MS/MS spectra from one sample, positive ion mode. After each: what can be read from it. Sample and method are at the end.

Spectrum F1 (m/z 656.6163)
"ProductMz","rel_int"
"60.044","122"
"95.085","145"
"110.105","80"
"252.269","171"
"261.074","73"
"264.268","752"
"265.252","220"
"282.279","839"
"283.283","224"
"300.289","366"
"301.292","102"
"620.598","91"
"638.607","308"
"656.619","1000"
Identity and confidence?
Likely formula C40H81NO5 ([M+H]+, ion C40H82NO5+). Class: Sphingolipids. tR 1810 s.
Fragment ions: 60.044 = C2H6NO+; 95.085 = C7H11+; 252.269 = C17H34N+; 264.268 = C18H34N+; 282.279 = C18H36NO+; 300.289 = C18H38NO2+; 620.598 = C40H78NO3+ loss of 2 H2O; 638.607 = C40H80NO4+ loss of H2O; 656.619 = C40H82NO5+ (precursor)

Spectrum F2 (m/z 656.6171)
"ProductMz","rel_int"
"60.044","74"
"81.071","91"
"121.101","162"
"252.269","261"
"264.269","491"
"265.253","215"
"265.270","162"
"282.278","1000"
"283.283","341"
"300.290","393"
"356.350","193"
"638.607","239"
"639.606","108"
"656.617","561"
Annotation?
Likely formula C40H81NO5 ([M+H]+, ion C40H82NO5+). tR 1811 s.
Fragment ions: 60.044 = C2H6NO+; 121.101 = C9H13+; 252.269 = C17H34N+; 264.269 = C18H34N+; 265.253 = C18H33O+; 282.278 = C18H36NO+; 300.290 = C18H38NO2+; 638.607 = C40H80NO4+ loss of H2O; 656.617 = C40H82NO5+ (precursor)

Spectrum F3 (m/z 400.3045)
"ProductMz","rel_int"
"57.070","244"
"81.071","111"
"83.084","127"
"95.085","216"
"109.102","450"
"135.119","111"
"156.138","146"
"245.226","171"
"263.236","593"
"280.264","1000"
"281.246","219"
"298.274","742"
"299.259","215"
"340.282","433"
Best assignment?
Likely formula C22H41NO5 ([M+H]+, ion C22H42NO5+). tR 1812 s.
Fragment ions: 57.070 = C4H9+; 81.071 = C6H9+; 95.085 = C7H11+; 109.102 = C8H13+; 156.138 = C9H18NO+; 263.236 = C18H31O+ loss of C4H11NO4; 280.264 = C18H34NO+ loss of C4H8O4; 298.274 = C18H36NO2+ loss of C4H6O3; 299.259 = C18H35O3+ loss of C4H7NO2

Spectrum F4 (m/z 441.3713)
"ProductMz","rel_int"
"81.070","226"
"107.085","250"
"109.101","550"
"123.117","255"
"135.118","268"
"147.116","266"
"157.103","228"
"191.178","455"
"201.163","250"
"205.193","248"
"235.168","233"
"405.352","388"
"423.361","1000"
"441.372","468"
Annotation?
Ion formula C30H49O2+; adduct and structure open. Class: Prenol lipids. tR 1821 s.
Fragment ions: 81.070 = C6H9+; 107.085 = C8H11+; 109.101 = C8H13+; 123.117 = C9H15+; 147.116 = C11H15+; 201.163 = C15H21+; 405.352 = C30H45+ loss of 2 H2O; 423.361 = C30H47O+ loss of H2O; 441.372 = C30H49O2+ (precursor)

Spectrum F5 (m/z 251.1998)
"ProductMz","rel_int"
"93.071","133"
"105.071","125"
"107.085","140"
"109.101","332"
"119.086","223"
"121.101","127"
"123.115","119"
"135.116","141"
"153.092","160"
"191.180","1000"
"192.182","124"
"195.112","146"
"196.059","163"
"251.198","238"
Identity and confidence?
Ion formula C16H27O2+; adduct and structure open. tR 1824 s.
Fragment ions: 107.085 = C8H11+ loss of C8H16O2; 109.101 = C8H13+ loss of C8H14O2; 119.086 = C9H11+ loss of C7H16O2; 121.101 = C9H13+ loss of C7H14O2; 135.116 = C10H15+ loss of C6H12O2; 153.092 = C9H13O2+ loss of C7H14; 191.180 = C14H23+ loss of C2H4O2; 251.198 = C16H27O2+ (precursor)
Chance of each structure for C16H26O2 [M+H]+: Sclareolide, CC1(C)CCCC2(C)C1CCC1(C)OC(=O)CC12 (14%); CC(=O)OC(C)C=CC1C(C)=CCC(C)C1(C)C (11%); C=C1CCC(C)C(C)(C)C1C=CC(C)OC(C)=O (5%); something else (70%)

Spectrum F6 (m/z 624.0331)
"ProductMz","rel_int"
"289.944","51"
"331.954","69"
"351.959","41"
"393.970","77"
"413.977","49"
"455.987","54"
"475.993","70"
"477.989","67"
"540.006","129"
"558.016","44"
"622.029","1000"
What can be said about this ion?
Unassigned. tR 1826 s.

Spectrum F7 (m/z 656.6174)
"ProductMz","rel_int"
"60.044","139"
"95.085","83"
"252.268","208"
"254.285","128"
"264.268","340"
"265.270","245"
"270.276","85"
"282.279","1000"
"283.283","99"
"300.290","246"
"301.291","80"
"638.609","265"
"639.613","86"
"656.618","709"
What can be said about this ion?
Likely formula C40H81NO5 ([M+H]+, ion C40H82NO5+). Class: Sphingolipids. tR 1834 s.
Fragment ions: 60.044 = C2H6NO+; 95.085 = C7H11+; 252.268 = C17H34N+; 254.285 = C17H36N+; 264.268 = C18H34N+; 282.279 = C18H36NO+; 300.290 = C18H38NO2+; 638.609 = C40H80NO4+ loss of H2O; 656.618 = C40H82NO5+ (precursor)

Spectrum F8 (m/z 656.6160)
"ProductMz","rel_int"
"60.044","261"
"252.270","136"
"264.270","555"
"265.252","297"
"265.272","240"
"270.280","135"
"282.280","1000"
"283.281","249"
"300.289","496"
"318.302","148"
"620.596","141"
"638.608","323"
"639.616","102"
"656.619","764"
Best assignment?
Likely formula C40H81NO5 ([M+H]+, ion C40H82NO5+). tR 1838 s.
Fragment ions: 60.044 = C2H6NO+; 265.252 = C18H33O+; 270.280 = C17H36NO+; 282.280 = C18H36NO+; 300.289 = C18H38NO2+; 620.596 = C40H78NO3+ loss of 2 H2O; 638.608 = C40H80NO4+ loss of H2O; 656.619 = C40H82NO5+ (precursor)

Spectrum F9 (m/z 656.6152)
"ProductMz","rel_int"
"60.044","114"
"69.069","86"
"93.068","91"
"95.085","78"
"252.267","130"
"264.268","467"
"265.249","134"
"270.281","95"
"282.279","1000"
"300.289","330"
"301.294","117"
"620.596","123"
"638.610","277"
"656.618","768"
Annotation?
Likely formula C40H81NO5 ([M+H]+, ion C40H82NO5+). tR 1839 s.
Fragment ions: 60.044 = C2H6NO+; 69.069 = C5H9+; 95.085 = C7H11+; 264.268 = C18H34N+; 282.279 = C18H36NO+; 300.289 = C18H38NO2+; 620.596 = C40H78NO3+ loss of 2 H2O; 638.610 = C40H80NO4+ loss of H2O; 656.618 = C40H82NO5+ (precursor)

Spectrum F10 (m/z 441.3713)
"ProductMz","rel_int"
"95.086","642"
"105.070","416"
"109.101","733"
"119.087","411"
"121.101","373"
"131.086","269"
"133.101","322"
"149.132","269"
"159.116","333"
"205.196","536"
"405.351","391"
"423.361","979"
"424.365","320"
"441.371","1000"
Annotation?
Ion formula C30H49O2+; adduct and structure open. tR 1841 s.
Fragment ions: 95.086 = C7H11+; 105.070 = C8H9+; 109.101 = C8H13+; 119.087 = C9H11+; 121.101 = C9H13+; 131.086 = C10H11+; 133.101 = C10H13+; 149.132 = C11H17+; 159.116 = C12H15+; 205.196 = C15H25+; 405.351 = C30H45+ loss of 2 H2O; 423.361 = C30H47O+ loss of H2O; 441.371 = C30H49O2+ (precursor)
Chance of each structure: Protopanaxatriol, CC(C)=CCCC(C)(O)C1CCC2(C)C1C(O)CC1C3(C)CCC(O)C(C)(C)C3C(O)CC12C as [M+H-2H2O]+ (30%); allobetulone, CC1(C)CCC23CCC4(C)C(CCC5C6(C)CCC(=O)C(C)(C)C6CCC54C)C2C1OC3 as [M+H]+ (6%); something else (64%)

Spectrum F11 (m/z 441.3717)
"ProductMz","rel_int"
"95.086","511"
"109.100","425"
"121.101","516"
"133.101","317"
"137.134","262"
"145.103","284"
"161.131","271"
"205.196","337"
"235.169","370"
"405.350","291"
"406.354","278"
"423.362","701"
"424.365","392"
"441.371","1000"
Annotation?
Ion formula C30H49O2+; adduct and structure open. tR 1842 s.
Fragment ions: 95.086 = C7H11+; 109.100 = C8H13+; 121.101 = C9H13+; 133.101 = C10H13+; 205.196 = C15H25+; 235.169 = C15H23O2+; 423.362 = C30H47O+ loss of H2O; 441.371 = C30H49O2+ (precursor)

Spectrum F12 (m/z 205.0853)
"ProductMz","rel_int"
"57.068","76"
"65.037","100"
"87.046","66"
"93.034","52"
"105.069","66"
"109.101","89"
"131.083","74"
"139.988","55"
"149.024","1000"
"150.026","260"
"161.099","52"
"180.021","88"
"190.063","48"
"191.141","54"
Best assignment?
Ion formula C12H13O3+; adduct and structure open. tR 1842 s.
Fragment ions: 93.034 = C6H5O+ loss of C6H8O2; 105.069 = C8H9+ loss of C4H4O3; 149.024 = C8H5O3+ loss of C4H8
Chance of each structure for C12H14O4 [M+H-H2O]+: Monobutyl phthalate, CCCCOC(=O)c1ccccc1C(=O)O (30%); something else (70%)

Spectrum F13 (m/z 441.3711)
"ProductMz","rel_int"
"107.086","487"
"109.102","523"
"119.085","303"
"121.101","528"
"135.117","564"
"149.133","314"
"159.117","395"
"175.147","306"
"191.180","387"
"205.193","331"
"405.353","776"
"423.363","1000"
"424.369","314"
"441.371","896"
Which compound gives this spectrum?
Ion formula C30H49O2+; adduct and structure open. tR 1843 s.
Fragment ions: 107.086 = C8H11+; 109.102 = C8H13+; 119.085 = C9H11+; 121.101 = C9H13+; 135.117 = C10H15+; 149.133 = C11H17+; 159.117 = C12H15+; 175.147 = C13H19+; 191.180 = C14H23+; 405.353 = C30H45+ loss of 2 H2O; 423.363 = C30H47O+ loss of H2O; 424.369 = C30H48O+•; 441.371 = C30H49O2+ (precursor)

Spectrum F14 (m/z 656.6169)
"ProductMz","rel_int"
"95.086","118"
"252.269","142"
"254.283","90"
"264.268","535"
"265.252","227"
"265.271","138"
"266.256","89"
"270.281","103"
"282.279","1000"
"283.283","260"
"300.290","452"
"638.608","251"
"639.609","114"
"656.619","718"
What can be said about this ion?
Likely formula C40H81NO5 ([M+H]+, ion C40H82NO5+). tR 1857 s.
Fragment ions: 95.086 = C7H11+; 252.269 = C17H34N+; 264.268 = C18H34N+; 265.252 = C18H33O+; 282.279 = C18H36NO+; 300.290 = C18H38NO2+; 638.608 = C40H80NO4+ loss of H2O; 656.619 = C40H82NO5+ (precursor)

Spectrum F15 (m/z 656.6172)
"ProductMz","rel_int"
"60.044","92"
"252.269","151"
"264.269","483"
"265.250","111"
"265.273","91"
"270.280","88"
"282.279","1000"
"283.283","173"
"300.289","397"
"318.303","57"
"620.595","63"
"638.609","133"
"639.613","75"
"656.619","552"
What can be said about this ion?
Likely formula C40H81NO5 ([M+H]+, ion C40H82NO5+). tR 1858 s.
Fragment ions: 60.044 = C2H6NO+; 252.269 = C17H34N+; 264.269 = C18H34N+; 270.280 = C17H36NO+; 282.279 = C18H36NO+; 300.289 = C18H38NO2+; 638.609 = C40H80NO4+ loss of H2O; 656.619 = C40H82NO5+ (precursor)

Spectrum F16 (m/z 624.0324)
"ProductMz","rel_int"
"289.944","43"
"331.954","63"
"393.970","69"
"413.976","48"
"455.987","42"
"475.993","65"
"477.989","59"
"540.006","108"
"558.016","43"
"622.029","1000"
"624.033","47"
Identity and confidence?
Unassigned. tR 1865 s.

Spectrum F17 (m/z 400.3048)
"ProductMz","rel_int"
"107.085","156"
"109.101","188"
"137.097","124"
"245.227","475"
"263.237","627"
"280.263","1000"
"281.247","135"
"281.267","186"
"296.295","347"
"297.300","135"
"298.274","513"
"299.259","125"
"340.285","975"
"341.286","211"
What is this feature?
Likely formula C22H41NO5 ([M+H]+, ion C22H42NO5+). tR 1872 s.
Fragment ions: 107.085 = C8H11+; 109.101 = C8H13+; 137.097 = C9H13O+; 263.237 = C18H31O+ loss of C4H11NO4; 280.263 = C18H34NO+ loss of C4H8O4; 281.247 = C18H33O2+ loss of C4H9NO3; 296.295 = C19H38NO+ loss of C3H4O4; 298.274 = C18H36NO2+ loss of C4H6O3; 299.259 = C18H35O3+ loss of C4H7NO2; 340.285 = C20H38NO3+ loss of C2H4O2

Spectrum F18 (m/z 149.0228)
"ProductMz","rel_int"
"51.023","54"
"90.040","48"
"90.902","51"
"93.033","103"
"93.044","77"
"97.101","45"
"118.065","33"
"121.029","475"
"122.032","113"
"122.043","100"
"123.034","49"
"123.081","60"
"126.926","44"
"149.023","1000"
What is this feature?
Ion formula C8H5O3+; adduct and structure open. tR 1873 s.
Fragment ions: 51.023 = C4H3+ loss of C4H2O3; 93.033 = C6H5O+ loss of C2O2; 121.029 = C7H5O2+ loss of CO; 149.023 = C8H5O3+ (precursor)

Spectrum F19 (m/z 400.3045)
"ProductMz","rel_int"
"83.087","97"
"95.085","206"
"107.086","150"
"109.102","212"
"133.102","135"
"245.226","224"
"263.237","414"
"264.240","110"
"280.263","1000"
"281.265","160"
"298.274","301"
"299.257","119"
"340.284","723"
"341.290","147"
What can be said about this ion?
Likely formula C22H41NO5 ([M+H]+, ion C22H42NO5+). tR 1875 s.
Fragment ions: 95.085 = C7H11+; 107.086 = C8H11+; 109.102 = C8H13+; 133.102 = C10H13+; 263.237 = C18H31O+ loss of C4H11NO4; 280.263 = C18H34NO+ loss of C4H8O4; 298.274 = C18H36NO2+ loss of C4H6O3; 299.257 = C18H35O3+ loss of C4H7NO2; 340.284 = C20H38NO3+ loss of C2H4O2

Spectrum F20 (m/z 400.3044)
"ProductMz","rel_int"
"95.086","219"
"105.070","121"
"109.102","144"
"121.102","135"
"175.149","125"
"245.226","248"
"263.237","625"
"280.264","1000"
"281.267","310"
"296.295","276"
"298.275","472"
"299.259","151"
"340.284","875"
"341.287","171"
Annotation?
Likely formula C22H41NO5 ([M+H]+, ion C22H42NO5+). tR 1877 s.
Fragment ions: 95.086 = C7H11+; 105.070 = C8H9+; 109.102 = C8H13+; 121.102 = C9H13+; 263.237 = C18H31O+ loss of C4H11NO4; 280.264 = C18H34NO+ loss of C4H8O4; 296.295 = C19H38NO+ loss of C3H4O4; 298.275 = C18H36NO2+ loss of C4H6O3; 299.259 = C18H35O3+ loss of C4H7NO2; 340.284 = C20H38NO3+ loss of C2H4O2

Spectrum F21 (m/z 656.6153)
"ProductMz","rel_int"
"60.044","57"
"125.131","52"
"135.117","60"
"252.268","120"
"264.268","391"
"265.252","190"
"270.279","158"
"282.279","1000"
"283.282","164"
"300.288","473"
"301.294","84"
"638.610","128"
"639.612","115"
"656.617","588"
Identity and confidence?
Likely formula C40H81NO5 ([M+H]+, ion C40H82NO5+). tR 1877 s.
Fragment ions: 60.044 = C2H6NO+; 135.117 = C10H15+; 252.268 = C17H34N+; 264.268 = C18H34N+; 265.252 = C18H33O+; 270.279 = C17H36NO+; 282.279 = C18H36NO+; 638.610 = C40H80NO4+ loss of H2O; 656.617 = C40H82NO5+ (precursor)

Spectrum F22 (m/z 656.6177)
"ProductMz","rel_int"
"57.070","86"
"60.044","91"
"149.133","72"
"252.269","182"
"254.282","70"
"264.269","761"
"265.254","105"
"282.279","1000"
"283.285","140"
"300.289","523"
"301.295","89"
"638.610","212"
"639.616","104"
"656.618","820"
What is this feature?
Likely formula C40H81NO5 ([M+H]+, ion C40H82NO5+). tR 1878 s.
Fragment ions: 57.070 = C4H9+; 60.044 = C2H6NO+; 149.133 = C11H17+; 252.269 = C17H34N+; 264.269 = C18H34N+; 282.279 = C18H36NO+; 300.289 = C18H38NO2+; 638.610 = C40H80NO4+ loss of H2O; 656.618 = C40H82NO5+ (precursor)

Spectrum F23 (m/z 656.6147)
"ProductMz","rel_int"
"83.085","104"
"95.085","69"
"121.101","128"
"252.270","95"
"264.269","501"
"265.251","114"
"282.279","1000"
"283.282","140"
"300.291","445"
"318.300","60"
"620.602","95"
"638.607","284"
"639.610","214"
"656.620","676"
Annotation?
Likely formula C40H81NO5 ([M+H]+, ion C40H82NO5+). tR 1879 s.
Fragment ions: 83.085 = C6H11+; 95.085 = C7H11+; 121.101 = C9H13+; 264.269 = C18H34N+; 282.279 = C18H36NO+; 300.291 = C18H38NO2+; 318.300 = C18H40NO3+; 638.607 = C40H80NO4+ loss of H2O; 656.620 = C40H82NO5+ (precursor)

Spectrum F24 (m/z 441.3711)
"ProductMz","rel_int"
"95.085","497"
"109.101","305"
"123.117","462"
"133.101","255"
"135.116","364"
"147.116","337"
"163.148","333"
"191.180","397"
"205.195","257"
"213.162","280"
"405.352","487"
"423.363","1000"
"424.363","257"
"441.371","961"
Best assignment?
Ion formula C30H49O2+; adduct and structure open. Class: Prenol lipids. tR 1881 s.
Fragment ions: 95.085 = C7H11+; 109.101 = C8H13+; 123.117 = C9H15+; 133.101 = C10H13+; 135.116 = C10H15+; 147.116 = C11H15+; 163.148 = C12H19+; 191.180 = C14H23+; 205.195 = C15H25+; 405.352 = C30H45+ loss of 2 H2O; 423.363 = C30H47O+ loss of H2O; 441.371 = C30H49O2+ (precursor)
Chance of each structure: Protopanaxatriol, CC(C)=CCCC(C)(O)C1CCC2(C)C1C(O)CC1C3(C)CCC(O)C(C)(C)C3C(O)CC12C as [M+H-2H2O]+ (6%); allobetulone, CC1(C)CCC23CCC4(C)C(CCC5C6(C)CCC(=O)C(C)(C)C6CCC54C)C2C1OC3 as [M+H]+ (6%); something else (88%)

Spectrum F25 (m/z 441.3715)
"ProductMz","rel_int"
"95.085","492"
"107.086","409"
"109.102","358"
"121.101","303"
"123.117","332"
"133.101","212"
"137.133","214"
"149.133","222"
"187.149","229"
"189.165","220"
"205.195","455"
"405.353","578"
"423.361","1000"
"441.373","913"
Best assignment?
Likely formula C30H48O2 ([M+H]+, ion C30H49O2+). tR 1882 s.
Fragment ions: 95.085 = C7H11+; 107.086 = C8H11+; 109.102 = C8H13+; 121.101 = C9H13+; 123.117 = C9H15+; 133.101 = C10H13+; 137.133 = C10H17+; 149.133 = C11H17+; 205.195 = C15H25+; 405.353 = C30H45+ loss of 2 H2O; 423.361 = C30H47O+ loss of H2O; 441.373 = C30H49O2+ (precursor)

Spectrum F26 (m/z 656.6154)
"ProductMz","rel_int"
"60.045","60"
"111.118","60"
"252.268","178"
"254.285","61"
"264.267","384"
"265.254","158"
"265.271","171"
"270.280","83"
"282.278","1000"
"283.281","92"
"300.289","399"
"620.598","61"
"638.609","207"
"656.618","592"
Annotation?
Likely formula C40H81NO5 ([M+H]+, ion C40H82NO5+). tR 1897 s.
Fragment ions: 60.045 = C2H6NO+; 111.118 = C8H15+; 252.268 = C17H34N+; 254.285 = C17H36N+; 265.254 = C18H33O+; 270.280 = C17H36NO+; 282.278 = C18H36NO+; 300.289 = C18H38NO2+; 620.598 = C40H78NO3+ loss of 2 H2O; 638.609 = C40H80NO4+ loss of H2O; 656.618 = C40H82NO5+ (precursor)

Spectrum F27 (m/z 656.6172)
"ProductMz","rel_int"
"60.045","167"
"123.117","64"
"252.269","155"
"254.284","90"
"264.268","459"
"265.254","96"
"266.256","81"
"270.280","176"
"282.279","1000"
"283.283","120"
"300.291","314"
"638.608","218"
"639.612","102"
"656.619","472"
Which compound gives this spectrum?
Likely formula C40H81NO5 ([M+H]+, ion C40H82NO5+). tR 1898 s.
Fragment ions: 60.045 = C2H6NO+; 123.117 = C9H15+; 252.269 = C17H34N+; 254.284 = C17H36N+; 264.268 = C18H34N+; 270.280 = C17H36NO+; 282.279 = C18H36NO+; 300.291 = C18H38NO2+; 638.608 = C40H80NO4+ loss of H2O; 656.619 = C40H82NO5+ (precursor)

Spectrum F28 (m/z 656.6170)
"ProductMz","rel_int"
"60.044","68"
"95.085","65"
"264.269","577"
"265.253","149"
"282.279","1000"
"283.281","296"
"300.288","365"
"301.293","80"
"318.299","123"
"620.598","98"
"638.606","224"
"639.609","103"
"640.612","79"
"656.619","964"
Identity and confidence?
Likely formula C40H81NO5 ([M+H]+, ion C40H82NO5+). tR 1899 s.
Fragment ions: 60.044 = C2H6NO+; 95.085 = C7H11+; 264.269 = C18H34N+; 265.253 = C18H33O+; 282.279 = C18H36NO+; 620.598 = C40H78NO3+ loss of 2 H2O; 638.606 = C40H80NO4+ loss of H2O; 656.619 = C40H82NO5+ (precursor)

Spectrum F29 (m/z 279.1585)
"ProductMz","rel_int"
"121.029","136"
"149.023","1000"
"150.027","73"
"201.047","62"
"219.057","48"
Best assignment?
Likely formula C16H22O4 ([M+H]+, ion C16H23O4+). tR 1907 s.
Fragment ions: 121.029 = C7H5O2+ loss of C9H18O2; 149.023 = C8H5O3+ loss of C8H18O
Chance of each structure for C16H22O4 [M+H]+: Octyl hydrogen phthalate, CCCCCCCCOC(=O)c1ccccc1C(=O)O (8%); Dibutyl phthalate, CCCCOC(=O)c1ccccc1C(=O)OCCCC (6%); Diisobutyl phthalate, CC(C)COC(=O)c1ccccc1C(=O)OCC(C)C (6%); something else (80%)

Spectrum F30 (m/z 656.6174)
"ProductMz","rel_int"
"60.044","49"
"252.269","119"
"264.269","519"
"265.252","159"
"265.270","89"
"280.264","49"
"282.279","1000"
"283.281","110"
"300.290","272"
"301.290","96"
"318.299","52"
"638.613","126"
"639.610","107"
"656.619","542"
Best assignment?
Likely formula C40H81NO5 ([M+H]+, ion C40H82NO5+). tR 1917 s.
Fragment ions: 60.044 = C2H6NO+; 252.269 = C17H34N+; 264.269 = C18H34N+; 265.252 = C18H33O+; 280.264 = C18H34NO+; 282.279 = C18H36NO+; 300.290 = C18H38NO2+; 318.299 = C18H40NO3+; 656.619 = C40H82NO5+ (precursor)

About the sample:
Organism: Stereospermum acuminatissimum
Study design: Dereplication of iridoid-type compounds in an extract of Stereospermum acuminatissimum using GNPS molecular networking.
Data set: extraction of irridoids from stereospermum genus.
Keywords: iridoids
Repository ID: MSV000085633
